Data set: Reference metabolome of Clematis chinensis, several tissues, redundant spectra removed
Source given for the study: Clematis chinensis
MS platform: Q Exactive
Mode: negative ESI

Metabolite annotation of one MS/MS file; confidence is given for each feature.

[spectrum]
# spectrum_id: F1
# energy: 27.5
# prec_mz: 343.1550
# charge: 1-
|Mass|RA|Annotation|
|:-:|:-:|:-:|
|104.027|20||
|118.043|28||
|133.030|37|C8H5O2-|
|145.030|48|C9H5O2-|
|148.018|31||
|157.066|16|C11H9O-|
|161.025|25|C9H5O3-|
|162.033|42|C9H6O3-•|
|173.061|32|C11H9O2-|
|177.019|38|C9H5O4-|
|185.060|19|C12H9O2-|
|189.020|161||
|190.027|208|C10H6O4-•|
|191.031|16||
|201.019|21||
|201.056|29|C12H9O3-|
|203.035|26|C11H7O4-|
|204.043|31||
|211.077|18|C14H11O2-|
|216.043|35|C12H8O4-•|
|222.017|17||
|229.051|79|C13H9O4-|
|230.058|17||
|243.066|43|C14H11O4-|
|253.051|25||
|255.066|36|C15H11O4- loss of C5H12O|
|267.066|55||
|269.082|298|C16H13O4- loss of C4H10O|
|270.085|31||
|311.129|169|C19H19O4- loss of CH4O|
|312.133|18||
|313.109|129|C18H17O5- loss of C2H6|
|327.124|32|C19H19O5- loss of CH4|
|328.132|341|C19H20O5-•|
|329.135|47||
|343.155|999|precursor|
C20H23O5-; most likely C20H24O5 as [M-H]-. No structure assigned.

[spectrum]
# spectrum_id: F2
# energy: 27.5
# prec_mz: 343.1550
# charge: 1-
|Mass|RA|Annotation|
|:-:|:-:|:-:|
|145.030|22||
|155.086|18||
|161.024|18||
|171.082|28||
|187.076|25||
|189.019|65||
|190.027|91|C10H6O4-•|
|199.076|91|C13H11O2-|
|201.020|29||
|201.056|18||
|203.035|39|C11H7O4-|
|215.071|20||
|216.042|19||
|229.051|20||
|243.066|889|C14H11O4-|
|244.070|72||
|257.082|70|C15H13O4- loss of C5H10O|
|258.088|18||
|311.129|97|C19H19O4- loss of CH4O|
|328.132|346|C19H20O5-•|
|329.135|38||
|343.155|999|precursor|
C20H23O5-; most likely C20H24O5 as [M-H]-. No structure assigned.

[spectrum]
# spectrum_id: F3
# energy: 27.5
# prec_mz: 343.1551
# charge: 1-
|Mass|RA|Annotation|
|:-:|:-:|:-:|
|118.042|16||
|145.030|22||
|148.017|16||
|161.024|17||
|171.082|30||
|187.076|30||
|189.020|59||
|190.027|82|C10H6O4-•|
|199.076|80|C13H11O2-|
|201.020|49||
|201.056|22||
|203.035|46|C11H7O4-|
|215.072|27||
|222.017|20||
|243.066|798|C14H11O4-|
|244.070|82||
|257.082|80|C15H13O4- loss of C5H10O|
|259.061|18||
|311.129|105|C19H19O4- loss of CH4O|
|328.132|371|C19H20O5-•|
|329.135|49||
|343.155|999|precursor|
C20H23O5-; most likely C20H24O5 as [M-H]-. No structure assigned.

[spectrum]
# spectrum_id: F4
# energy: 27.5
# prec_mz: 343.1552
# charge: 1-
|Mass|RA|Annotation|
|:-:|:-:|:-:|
|145.030|21||
|155.087|22||
|171.082|41|C12H11O-|
|187.077|36||
|189.019|61||
|190.027|98||
|199.077|93|C13H11O2-|
|201.019|42||
|203.035|51|C11H7O4-|
|215.071|32||
|216.043|22||
|243.066|999|C14H11O4-|
|244.070|68||
|257.082|92|C15H13O4- loss of C5H10O|
|311.129|108|C19H19O4- loss of CH4O|
|328.132|405|C19H20O5-•|
|329.135|27||
|343.155|900|precursor|
C20H23O5-; most likely C20H24O5 as [M-H]-. No structure assigned.

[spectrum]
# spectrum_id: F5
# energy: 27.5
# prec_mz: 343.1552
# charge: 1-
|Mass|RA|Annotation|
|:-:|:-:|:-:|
|171.082|31||
|187.077|40|C12H11O2-|
|189.019|49||
|190.027|46||
|199.077|65|C13H11O2-|
|201.019|36||
|215.072|25||
|243.066|999|C14H11O4-|
|244.070|92||
|313.109|49|C18H17O5- loss of C2H6|
|328.132|387|C19H20O5-•|
|329.136|34||
|343.155|981|precursor|
C20H23O5-; most likely C20H24O5 as [M-H]-. No structure assigned.

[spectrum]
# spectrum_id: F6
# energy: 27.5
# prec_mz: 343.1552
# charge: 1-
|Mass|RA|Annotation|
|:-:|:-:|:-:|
|69.984|18||
|107.050|18||
|155.087|26||
|162.032|21||
|171.082|29||
|173.025|24||
|175.040|26||
|187.076|37|C12H11O2-|
|189.020|33||
|189.056|28||
|190.027|109|C10H6O4-•|
|199.077|64|C13H11O2-|
|201.019|240||
|202.025|30||
|203.035|46|C11H7O4-|
|215.071|31||
|217.051|53|C12H9O4-|
|222.017|24||
|243.066|861|C14H11O4-|
|244.070|77||
|245.045|45|C13H9O5- loss of C7H14|
|257.082|48|C15H13O4- loss of C5H10O|
|328.132|439|C19H20O5-•|
|329.136|63||
|343.155|999|precursor|
C20H23O5-; most likely C20H24O5 as [M-H]-. No structure assigned.

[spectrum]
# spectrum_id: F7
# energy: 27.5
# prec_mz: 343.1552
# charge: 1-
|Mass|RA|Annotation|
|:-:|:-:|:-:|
|118.043|174|C8H6O-•|
|134.037|33||
|145.030|103|C9H5O2-|
|161.024|28||
|162.032|146|C9H6O3-•|
|189.020|255||
|190.027|999|C10H6O4-•|
|191.031|56||
|204.042|34||
|205.051|196|C11H9O4-|
|259.062|31||
|328.132|115|C19H20O5-•|
|343.155|702|precursor|
C20H23O5-; most likely C20H24O5 as [M-H]-. No structure assigned.

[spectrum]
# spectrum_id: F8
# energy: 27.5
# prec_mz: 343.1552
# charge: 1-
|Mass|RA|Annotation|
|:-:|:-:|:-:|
|107.050|19||
|148.016|19||
|161.025|25||
|171.082|40|C12H11O-|
|187.077|25||
|189.019|66||
|190.027|88||
|199.077|83|C13H11O2-|
|201.020|44||
|201.056|22||
|203.035|66|C11H7O4-|
|215.072|36||
|216.043|23||
|222.017|19||
|229.051|22||
|243.066|918|C14H11O4-|
|244.070|82||
|257.082|100|C15H13O4- loss of C5H10O|
|258.087|19||
|259.061|25||
|311.129|121|C19H19O4- loss of CH4O|
|328.132|400|C19H20O5-•|
|329.135|35||
|343.155|999|precursor|
C20H23O5-; most likely C20H24O5 as [M-H]-. No structure assigned.
